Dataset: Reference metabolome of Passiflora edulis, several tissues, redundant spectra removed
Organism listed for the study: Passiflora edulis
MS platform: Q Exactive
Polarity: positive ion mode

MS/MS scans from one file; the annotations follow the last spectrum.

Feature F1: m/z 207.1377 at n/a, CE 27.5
[53.0394, 6] <C4H5+ loss of C9H14O2>
[55.0551, 7] <C4H7+ loss of C9H12O2>
[67.0550, 23] <C5H7+ loss of C8H12O2>
[69.0705, 5] <C5H9+ loss of C8H10O2>
[70.0066, 6]
[79.0548, 44] <C6H7+ loss of C7H12O2>
[81.0705, 19] <C6H9+ loss of C7H10O2>
[91.0547, 55] <C7H7+ loss of C6H12O2>
[93.0703, 100] <C7H9+ loss of C6H10O2>
[95.0496, 13] <C6H7O+ loss of C7H12O>
[95.0860, 6] <C7H11+ loss of C6H8O2>
[105.0702, 25] <C8H9+ loss of C5H10O2>
[107.0857, 8] <C8H11+ loss of C5H8O2>
[109.0650, 4] <C7H9O+ loss of C6H10O>
[117.0700, 5] <C9H9+ loss of C4H10O2>
[119.0858, 15] <C9H11+ loss of C4H8O2>
[129.0698, 8] <C10H9+ loss of C3H10O2>
[133.1014, 5] <C10H13+ loss of C3H6O2>
[143.0853, 6] <C11H11+ loss of C2H8O2>
[145.1009, 9] <C11H13+ loss of C2H6O2>
[147.1167, 54] <C11H15+ loss of C2H4O2>
[161.1323, 5] <C12H17+ loss of CH2O2>
[171.1167, 18] <C13H15+ loss of 2 H2O>
[189.1272, 10] <C13H17O+ loss of H2O>
[207.1377, 16] <C13H19O2+ precursor>
Feature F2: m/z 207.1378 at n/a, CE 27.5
[69.0342, 5] <C4H5O+ loss of C9H14O>
[79.0549, 5] <C6H7+ loss of C7H12O2>
[81.0705, 5] <C6H9+ loss of C7H10O2>
[91.0547, 8] <C7H7+ loss of C6H12O2>
[93.0704, 7] <C7H9+ loss of C6H10O2>
[95.0860, 6] <C7H11+ loss of C6H8O2>
[105.0702, 15] <C8H9+ loss of C5H10O2>
[107.0858, 10] <C8H11+ loss of C5H8O2>
[109.0650, 5] <C7H9O+ loss of C6H10O>
[119.0856, 12] <C9H11+ loss of C4H8O2>
[121.0650, 5] <C8H9O+ loss of C5H10O>
[121.1014, 10] <C9H13+ loss of C4H6O2>
[123.0805, 12] <C8H11O+ loss of C5H8O>
[133.0646, 5] <C9H9O+ loss of C4H10O>
[133.1011, 4] <C10H13+ loss of C3H6O2>
[137.0962, 5] <C9H13O+ loss of C4H6O>
[147.1166, 9] <C11H15+ loss of C2H4O2>
[149.0960, 100] <C10H13O+ loss of C3H6O>
[161.1322, 8] <C12H17+ loss of CH2O2>
[163.1118, 6] <C11H15O+ loss of C2H4O>
[165.1274, 5] <C11H17O+ loss of C2H2O>
[171.1165, 8] <C13H15+ loss of 2 H2O>
[189.1272, 25] <C13H17O+ loss of H2O>
[207.1378, 57] <C13H19O2+ precursor>
Feature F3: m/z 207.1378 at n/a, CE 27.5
[53.0394, 6] <C4H5+ loss of C9H14O2>
[55.0551, 9] <C4H7+ loss of C9H12O2>
[67.0550, 29] <C5H7+ loss of C8H12O2>
[69.0706, 7] <C5H9+ loss of C8H10O2>
[79.0549, 52] <C6H7+ loss of C7H12O2>
[81.0705, 27] <C6H9+ loss of C7H10O2>
[91.0548, 54] <C7H7+ loss of C6H12O2>
[93.0704, 100] <C7H9+ loss of C6H10O2>
[95.0496, 20] <C6H7O+ loss of C7H12O>
[95.0860, 9] <C7H11+ loss of C6H8O2>
[105.0702, 28] <C8H9+ loss of C5H10O2>
[107.0859, 10] <C8H11+ loss of C5H8O2>
[109.0651, 5] <C7H9O+ loss of C6H10O>
[117.0700, 6] <C9H9+ loss of C4H10O2>
[119.0857, 18] <C9H11+ loss of C4H8O2>
[123.0809, 4] <C8H11O+ loss of C5H8O>
[129.0700, 10] <C10H9+ loss of C3H10O2>
[133.1013, 5] <C10H13+ loss of C3H6O2>
[143.0854, 7] <C11H11+ loss of C2H8O2>
[145.1011, 9] <C11H13+ loss of C2H6O2>
[147.1168, 56] <C11H15+ loss of C2H4O2>
[161.0959, 6] <C11H13O+ loss of C2H6O>
[161.1328, 7] <C12H17+ loss of CH2O2>
[171.1170, 20] <C13H15+ loss of 2 H2O>
[189.1274, 11] <C13H17O+ loss of H2O>
[207.1380, 17] <C13H19O2+ precursor>
Feature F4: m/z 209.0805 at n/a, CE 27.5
[53.0394, 10] <C4H5+ loss of C7H8O4>
[55.0187, 21] <C3H3O+ loss of C8H10O3>
[65.0393, 10] <C5H5+ loss of C6H8O4>
[75.0447, 9] <C3H7O2+ loss of C8H6O2>
[79.0548, 17] <C6H7+ loss of C5H6O4>
[81.0705, 8] <C6H9+ loss of C5H4O4>
[83.0497, 8] <C5H7O+ loss of C6H6O3>
[84.0814, 11]
[89.0391, 8] <C7H5+ loss of C4H8O4>
[91.0547, 53] <C7H7+ loss of C4H6O4>
[93.0339, 15] <C6H5O+ loss of C5H8O3>
[93.0703, 26] <C7H9+ loss of C4H4O4>
[95.0495, 21] <C6H7O+ loss of C5H6O3>
[97.0651, 11] <C6H9O+ loss of C5H4O3>
[103.0546, 34] <C8H7+ loss of C3H6O4>
[106.0416, 52] <C7H6O+•>
[106.0653, 9]
[107.0496, 11] <C7H7O+ loss of C4H6O3>
[107.0858, 8] <C8H11+ loss of C3H2O4>
[109.0650, 11] <C7H9O+ loss of C4H4O3>
[117.0338, 8] <C8H5O+ loss of C3H8O3>
[119.0493, 9] <C8H7O+ loss of C3H6O3>
[121.0649, 85] <C8H9O+ loss of C3H4O3>
[125.0597, 14] <C7H9O2+ loss of C4H4O2>
[131.0494, 15] <C9H7O+ loss of C2H6O3>
[134.0362, 12] <C8H6O2+•>
[135.0444, 8] <C8H7O2+ loss of C3H6O2>
[137.0599, 10] <C8H9O2+ loss of C3H4O2>
[145.0284, 9] <C9H5O2+ loss of C2H8O2>
[148.0516, 9]
[149.0596, 100] <C9H9O2+ loss of C2H4O2>
[153.0908, 14] <C9H13O2+ loss of C2O2>
[177.0545, 55] <C10H9O3+ loss of CH4O>
[181.0865, 14] <C10H13O3+ loss of CO>
[191.0703, 9] <C11H11O3+ loss of H2O>
[209.0805, 23] <C11H13O4+ precursor>
Feature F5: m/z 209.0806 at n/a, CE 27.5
[53.0394, 7] <C4H5+ loss of C7H8O4>
[55.0186, 18] <C3H3O+ loss of C8H10O3>
[65.0393, 18] <C5H5+ loss of C6H8O4>
[67.0550, 7] <C5H7+ loss of C6H6O4>
[75.0447, 12] <C3H7O2+ loss of C8H6O2>
[78.0470, 15] <C6H6+•>
[79.0548, 12] <C6H7+ loss of C5H6O4>
[85.0290, 11] <C4H5O2+ loss of C7H8O2>
[89.0390, 10] <C7H5+ loss of C4H8O4>
[91.0547, 67] <C7H7+ loss of C4H6O4>
[93.0339, 35] <C6H5O+ loss of C5H8O3>
[93.0703, 24] <C7H9+ loss of C4H4O4>
[95.0496, 28] <C6H7O+ loss of C5H6O3>
[97.0651, 13] <C6H9O+ loss of C5H4O3>
[103.0545, 22] <C8H7+ loss of C3H6O4>
[106.0416, 92] <C7H6O+•>
[107.0497, 9] <C7H7O+ loss of C4H6O3>
[111.0442, 7] <C6H7O2+ loss of C5H6O2>
[117.0337, 7] <C8H5O+ loss of C3H8O3>
[121.0649, 90] <C8H9O+ loss of C3H4O3>
[125.0598, 24] <C7H9O2+ loss of C4H4O2>
[131.0492, 9] <C9H7O+ loss of C2H6O3>
[134.0363, 14] <C8H6O2+•>
[135.0441, 9] <C8H7O2+ loss of C3H6O2>
[137.0596, 15] <C8H9O2+ loss of C3H4O2>
[139.0752, 7] <C8H11O2+ loss of C3H2O2>
[145.0281, 8] <C9H5O2+ loss of C2H8O2>
[148.0516, 10] <C9H8O2+•>
[149.0596, 100] <C9H9O2+ loss of C2H4O2>
[153.0546, 8] <C8H9O3+ loss of C3H4O>
[153.0910, 18] <C9H13O2+ loss of C2O2>
[163.0751, 15] <C10H11O2+ loss of CH2O2>
[177.0546, 44] <C10H9O3+ loss of CH4O>
[181.0858, 23] <C10H13O3+ loss of CO>
[191.0699, 18] <C11H11O3+ loss of H2O>
[209.0801, 29] <C11H13O4+ precursor>
Feature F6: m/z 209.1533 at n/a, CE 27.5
[55.0550, 77] <C4H7+ loss of C9H14O2>
[59.0499, 5] <C3H7O+ loss of C10H14O>
[67.0550, 10] <C5H7+ loss of C8H14O2>
[69.0341, 7] <C4H5O+ loss of C9H16O>
[69.0706, 7] <C5H9+ loss of C8H12O2>
[71.0497, 5] <C4H7O+ loss of C9H14O>
[79.0548, 6] <C6H7+ loss of C7H14O2>
[81.0705, 15] <C6H9+ loss of C7H12O2>
[83.0497, 100] <C5H7O+ loss of C8H14O>
[83.0861, 37] <C6H11+ loss of C7H10O2>
[91.0549, 5] <C7H7+ loss of C6H14O2>
[93.0704, 12] <C7H9+ loss of C6H12O2>
[95.0496, 32] <C6H7O+ loss of C7H14O>
[95.0861, 8] <C7H11+ loss of C6H10O2>
[97.0652, 14] <C6H9O+ loss of C7H12O>
[97.1017, 8] <C7H13+ loss of C6H8O2>
[99.0443, 5] <C5H7O2+ loss of C8H14>
[105.0701, 5] <C8H9+ loss of C5H12O2>
[107.0859, 19] <C8H11+ loss of C5H10O2>
[109.0651, 37] <C7H9O+ loss of C6H12O>
[109.1014, 25] <C8H13+ loss of C5H8O2>
[111.0808, 10] <C7H11O+ loss of C6H10O>
[121.1014, 14] <C9H13+ loss of C4H8O2>
[123.1171, 13] <C9H15+ loss of C4H6O2>
[125.0962, 12] <C8H13O+ loss of C5H8O>
[133.1011, 12] <C10H13+ loss of C3H8O2>
[149.1325, 8] <C11H17+ loss of C2H4O2>
[151.1116, 36] <C10H15O+ loss of C3H6O>
[153.0909, 14] <C9H13O2+ loss of C4H8>
[167.1429, 71] <C11H19O+ loss of C2H2O>
[173.1325, 5] <C13H17+ loss of 2 H2O>
[191.1431, 7] <C13H19O+ loss of H2O>
[209.1534, 26] <C13H21O2+ precursor>
Feature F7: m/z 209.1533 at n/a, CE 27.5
[55.0187, 9] <C3H3O+ loss of C10H18O>
[55.0551, 21] <C4H7+ loss of C9H14O2>
[67.0549, 9] <C5H7+ loss of C8H14O2>
[69.0706, 9] <C5H9+ loss of C8H12O2>
[79.0549, 13] <C6H7+ loss of C7H14O2>
[81.0705, 15] <C6H9+ loss of C7H12O2>
[83.0498, 28] <C5H7O+ loss of C8H14O>
[83.0861, 12] <C6H11+ loss of C7H10O2>
[91.0547, 21] <C7H7+ loss of C6H14O2>
[93.0704, 27] <C7H9+ loss of C6H12O2>
[95.0496, 18] <C6H7O+ loss of C7H14O>
[95.0860, 8] <C7H11+ loss of C6H10O2>
[97.0652, 9] <C6H9O+ loss of C7H12O>
[105.0702, 14] <C8H9+ loss of C5H12O2>
[106.0417, 15] <C7H6O+•>
[107.0859, 37] <C8H11+ loss of C5H10O2>
[109.0651, 14] <C7H9O+ loss of C6H12O>
[109.1016, 10] <C8H13+ loss of C5H8O2>
[119.0857, 14] <C9H11+ loss of C4H10O2>
[121.0650, 26] <C8H9O+ loss of C5H12O>
[121.1014, 15] <C9H13+ loss of C4H8O2>
[131.0855, 14] <C10H11+ loss of C3H10O2>
[133.1012, 14] <C10H13+ loss of C3H8O2>
[135.0804, 14] <C9H11O+ loss of C4H10O>
[145.1011, 11] <C11H13+ loss of C2H8O2>
[147.1168, 41] <C11H15+ loss of C2H6O2>
[149.0597, 19]
[149.0961, 15] <C10H13O+ loss of C3H8O>
[149.1324, 21] <C11H17+ loss of C2H4O2>
[151.1118, 10] <C10H15O+ loss of C3H6O>
[163.1117, 10] <C11H15O+ loss of C2H6O>
[167.1430, 17] <C11H19O+ loss of C2H2O>
[173.1325, 16] <C13H17+ loss of 2 H2O>
[177.0546, 9]
[191.1429, 100] <C13H19O+ loss of H2O>
[209.1535, 28] <C13H21O2+ precursor>
Feature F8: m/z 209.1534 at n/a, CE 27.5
[55.0550, 20] <C4H7+ loss of C9H14O2>
[67.0550, 10] <C5H7+ loss of C8H14O2>
[69.0341, 8] <C4H5O+ loss of C9H16O>
[69.0706, 7] <C5H9+ loss of C8H12O2>
[70.0659, 5]
[71.0499, 9] <C4H7O+ loss of C9H14O>
[79.0548, 15] <C6H7+ loss of C7H14O2>
[81.0705, 10] <C6H9+ loss of C7H12O2>
[83.0497, 31] <C5H7O+ loss of C8H14O>
[83.0861, 12] <C6H11+ loss of C7H10O2>
[84.0813, 7]
[91.0547, 12] <C7H7+ loss of C6H14O2>
[93.0703, 17] <C7H9+ loss of C6H12O2>
[95.0496, 100] <C6H7O+ loss of C7H14O>
[99.0445, 17] <C5H7O2+ loss of C8H14>
[105.0702, 7] <C8H9+ loss of C5H12O2>
[106.0654, 13]
[107.0496, 6] <C7H7O+ loss of C6H14O>
[107.0858, 19] <C8H11+ loss of C5H10O2>
[109.0651, 16] <C7H9O+ loss of C6H12O>
[109.1014, 11] <C8H13+ loss of C5H8O2>
[121.0650, 10] <C8H9O+ loss of C5H12O>
[121.1013, 13] <C9H13+ loss of C4H8O2>
[125.0962, 7] <C8H13O+ loss of C5H8O>
[131.0855, 15] <C10H11+ loss of C3H10O2>
[133.1011, 8] <C10H13+ loss of C3H8O2>
[145.1012, 8] <C11H13+ loss of C2H8O2>
[149.0596, 6]
[149.0961, 19] <C10H13O+ loss of C3H8O>
[151.1116, 11] <C10H15O+ loss of C3H6O>
[153.0908, 23] <C9H13O2+ loss of C4H8>
[163.1116, 8] <C11H15O+ loss of C2H6O>
[167.1429, 17] <C11H19O+ loss of C2H2O>
[191.1066, 10]
[191.1426, 8] <C13H19O+ loss of H2O>
[209.1533, 24] <C13H21O2+ precursor>
Feature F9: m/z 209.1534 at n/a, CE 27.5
[55.0550, 35] <C4H7+ loss of C9H14O2>
[67.0550, 5] <C5H7+ loss of C8H14O2>
[69.0706, 9] <C5H9+ loss of C8H12O2>
[79.0549, 9] <C6H7+ loss of C7H14O2>
[81.0705, 7] <C6H9+ loss of C7H12O2>
[83.0497, 37] <C5H7O+ loss of C8H14O>
[83.0861, 18] <C6H11+ loss of C7H10O2>
[91.0547, 8] <C7H7+ loss of C6H14O2>
[93.0703, 33] <C7H9+ loss of C6H12O2>
[95.0496, 46] <C6H7O+ loss of C7H14O>
[95.0858, 8] <C7H11+ loss of C6H10O2>
[97.0652, 5] <C6H9O+ loss of C7H12O>
[99.0444, 8] <C5H7O2+ loss of C8H14>
[105.0701, 9] <C8H9+ loss of C5H12O2>
[107.0858, 35] <C8H11+ loss of C5H10O2>
[109.0651, 12] <C7H9O+ loss of C6H12O>
[109.1015, 9] <C8H13+ loss of C5H8O2>
[111.0807, 5] <C7H11O+ loss of C6H10O>
[121.1013, 100] <C9H13+ loss of C4H8O2>
[125.0961, 6] <C8H13O+ loss of C5H8O>
[133.1012, 6] <C10H13+ loss of C3H8O2>
[150.0913, 6]
[151.1117, 14] <C10H15O+ loss of C3H6O>
[153.0911, 10] <C9H13O2+ loss of C4H8>
[163.1480, 18] <C12H19+ loss of CH2O2>
[167.1431, 24] <C11H19O+ loss of C2H2O>
[191.1429, 8] <C13H19O+ loss of H2O>
[209.1536, 18] <C13H21O2+ precursor>
Feature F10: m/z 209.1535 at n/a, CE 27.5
[55.0186, 6] <C3H3O+ loss of C10H18O>
[55.0550, 7] <C4H7+ loss of C9H14O2>
[67.0551, 9] <C5H7+ loss of C8H14O2>
[69.0340, 8] <C4H5O+ loss of C9H16O>
[69.0705, 8] <C5H9+ loss of C8H12O2>
[79.0549, 31] <C6H7+ loss of C7H14O2>
[81.0705, 52] <C6H9+ loss of C7H12O2>
[83.0496, 6] <C5H7O+ loss of C8H14O>
[91.0548, 24] <C7H7+ loss of C6H14O2>
[93.0340, 6] <C6H5O+ loss of C7H16O>
[93.0704, 19] <C7H9+ loss of C6H12O2>
[95.0496, 17] <C6H7O+ loss of C7H14O>
[95.0861, 11] <C7H11+ loss of C6H10O2>
[97.0654, 11] <C6H9O+ loss of C7H12O>
[103.0545, 8] <C8H7+ loss of C5H14O2>
[105.0702, 14] <C8H9+ loss of C5H12O2>
[106.0417, 19] <C7H6O+•>
[107.0494, 6] <C7H7O+ loss of C6H14O>
[107.0859, 100] <C8H11+ loss of C5H10O2>
[109.0652, 22] <C7H9O+ loss of C6H12O>
[109.1013, 11] <C8H13+ loss of C5H8O2>
[121.0649, 23] <C8H9O+ loss of C5H12O>
[121.1014, 28] <C9H13+ loss of C4H8O2>
[131.0858, 6] <C10H11+ loss of C3H10O2>
[133.1012, 79] <C10H13+ loss of C3H8O2>
[135.0804, 23] <C9H11O+ loss of C4H10O>
[137.0960, 61] <C9H13O+ loss of C4H8O>
[149.0595, 23]
[149.0960, 6] <C10H13O+ loss of C3H8O>
[149.1328, 15] <C11H17+ loss of C2H4O2>
[153.0909, 9] <C9H13O2+ loss of C4H8>
[163.1117, 7] <C11H15O+ loss of C2H6O>
[163.1483, 9] <C12H19+ loss of CH2O2>
[177.0544, 14]
[191.1430, 14] <C13H19O+ loss of H2O>
[209.1537, 16] <C13H21O2+ precursor>
Feature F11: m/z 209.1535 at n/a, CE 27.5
[55.0550, 17] <C4H7+ loss of C9H14O2>
[67.0550, 19] <C5H7+ loss of C8H14O2>
[69.0706, 22] <C5H9+ loss of C8H12O2>
[79.0549, 21] <C6H7+ loss of C7H14O2>
[81.0704, 33] <C6H9+ loss of C7H12O2>
[83.0497, 24] <C5H7O+ loss of C8H14O>
[83.0861, 12] <C6H11+ loss of C7H10O2>
[91.0547, 28] <C7H7+ loss of C6H14O2>
[93.0704, 44] <C7H9+ loss of C6H12O2>
[95.0496, 19] <C6H7O+ loss of C7H14O>
[95.0860, 31] <C7H11+ loss of C6H10O2>
[97.0654, 13] <C6H9O+ loss of C7H12O>
[99.0809, 21] <C6H11O+ loss of C7H10O>
[105.0703, 22] <C8H9+ loss of C5H12O2>
[107.0858, 63] <C8H11+ loss of C5H10O2>
[109.0651, 22] <C7H9O+ loss of C6H12O>
[109.1015, 24] <C8H13+ loss of C5H8O2>
[111.0806, 13] <C7H11O+ loss of C6H10O>
[121.0650, 32] <C8H9O+ loss of C5H12O>
[121.1014, 42] <C9H13+ loss of C4H8O2>
[123.0806, 21] <C8H11O+ loss of C5H10O>
[125.0961, 13] <C8H13O+ loss of C5H8O>
[131.0855, 15] <C10H11+ loss of C3H10O2>
[133.1012, 26] <C10H13+ loss of C3H8O2>
[135.0803, 18] <C9H11O+ loss of C4H10O>
[137.0963, 13] <C9H13O+ loss of C4H8O>
[149.0598, 22]
[149.0961, 100] <C10H13O+ loss of C3H8O>
[149.1325, 27] <C11H17+ loss of C2H4O2>
[151.1117, 49] <C10H15O+ loss of C3H6O>
[153.0909, 15] <C9H13O2+ loss of C4H8>
[163.1482, 15] <C12H19+ loss of CH2O2>
[173.1326, 25] <C13H17+ loss of 2 H2O>
[177.0544, 14]
[191.1429, 31] <C13H19O+ loss of H2O>
[209.1535, 62] <C13H21O2+ precursor>
Feature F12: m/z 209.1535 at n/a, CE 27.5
[55.0551, 77] <C4H7+ loss of C9H14O2>
[67.0550, 7] <C5H7+ loss of C8H14O2>
[69.0343, 7] <C4H5O+ loss of C9H16O>
[69.0705, 4] <C5H9+ loss of C8H12O2>
[79.0549, 5] <C6H7+ loss of C7H14O2>
[81.0704, 13] <C6H9+ loss of C7H12O2>
[83.0497, 100] <C5H7O+ loss of C8H14O>
[83.0861, 42] <C6H11+ loss of C7H10O2>
[91.0548, 5] <C7H7+ loss of C6H14O2>
[93.0704, 10] <C7H9+ loss of C6H12O2>
[95.0497, 5] <C6H7O+ loss of C7H14O>
[95.0860, 5] <C7H11+ loss of C6H10O2>
[97.0651, 7] <C6H9O+ loss of C7H12O>
[97.1018, 7] <C7H13+ loss of C6H8O2>
[105.0701, 5] <C8H9+ loss of C5H12O2>
[107.0858, 15] <C8H11+ loss of C5H10O2>
[109.0650, 10] <C7H9O+ loss of C6H12O>
[109.1015, 24] <C8H13+ loss of C5H8O2>
[111.0807, 11] <C7H11O+ loss of C6H10O>
[121.0649, 5] <C8H9O+ loss of C5H12O>
[121.1014, 9] <C9H13+ loss of C4H8O2>
[123.1169, 15] <C9H15+ loss of C4H6O2>
[125.0961, 15] <C8H13O+ loss of C5H8O>
[133.1012, 5] <C10H13+ loss of C3H8O2>
[149.1325, 7] <C11H17+ loss of C2H4O2>
[151.1117, 39] <C10H15O+ loss of C3H6O>
[167.1431, 75] <C11H19O+ loss of C2H2O>
[209.1534, 26] <C13H21O2+ precursor>

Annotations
F1 (207.1377): The ion is C13H19O2+.
F2 (207.1378): The ion is C13H19O2+.
F3 (207.1378): The ion is C13H19O2+.
F4 (209.0805): Level 4: C11H13O4+.
F5 (209.0806): The ion is C11H13O4+.
F6 (209.1533): The ion is C13H21O2+.
F7 (209.1533): The ion is C13H21O2+.
F8 (209.1534): The ion is C13H21O2+.
F9 (209.1534): The ion is C13H21O2+.
F10 (209.1535): The ion is C13H21O2+.
Candidates for C13H20O2 [M+H]+, with the chance of each: CC1=CC(=O)CC(C)(C)C1C=CC(C)O: 0.35; something else: 0.65
F11 (209.1535): Precursor ion composition C13H21O2+; no structure assigned.
F12 (209.1535): The ion is C13H21O2+.
